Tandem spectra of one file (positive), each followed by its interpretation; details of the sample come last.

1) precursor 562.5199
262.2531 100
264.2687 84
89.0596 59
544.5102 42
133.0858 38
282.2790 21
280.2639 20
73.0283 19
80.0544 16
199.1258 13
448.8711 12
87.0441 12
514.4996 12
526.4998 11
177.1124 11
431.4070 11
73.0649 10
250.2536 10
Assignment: Level 3: Cer 36:3;O2 | C36H67NO3 | [M+H]+. Sum composition; the individual chains are not resolved. Retention 7.1 min. Collision energy 35.
Assigned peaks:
- 73.0283 C3H5O2+
- 73.0649 C4H9O+
- 87.0441 C4H7O2+
- 250.2536 C17H32N+
- 262.2531 C18H32N+
- 264.2687 C18H34N+
- 280.2639 C18H34NO+
- 282.2790 C18H36NO+
- 514.4996 C35H64NO+
- 526.4998 C36H64NO+
- 544.5102 C36H66NO2+

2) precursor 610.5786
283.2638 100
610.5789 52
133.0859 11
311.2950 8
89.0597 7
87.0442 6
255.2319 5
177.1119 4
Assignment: Ion formula C38H76NO4+; adduct and structure open. Confidence 0.99. Retention 6.8 min. Collision energy 35.
Assigned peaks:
- 87.0442 C4H7O2+
- 255.2319 C16H31O2+
- 283.2638 C18H35O2+
- 311.2950 C20H39O2+
- 610.5789 precursor

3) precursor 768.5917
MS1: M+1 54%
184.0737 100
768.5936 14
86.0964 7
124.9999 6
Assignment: Ion formula C44H83NO7P+; adduct and structure open. Class: Glycerophospholipids. Confidence 0.96. Retention 7.1 min. Collision energy 35.
Assigned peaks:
- 86.0964 C5H12N+
- 124.9999 C2H6O4P+
- 184.0737 C5H15NO4P+
- 768.5936 precursor

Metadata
Species: Homo sapiens
MS platform: Obitrap ID-X Tribrid
Method: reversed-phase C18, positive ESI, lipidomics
Decomposition stage: Fresh
Material: tibial bone
Clinical group: deceased body donor
Time: 2-10 days (fresh, pre-placement)
Dataset: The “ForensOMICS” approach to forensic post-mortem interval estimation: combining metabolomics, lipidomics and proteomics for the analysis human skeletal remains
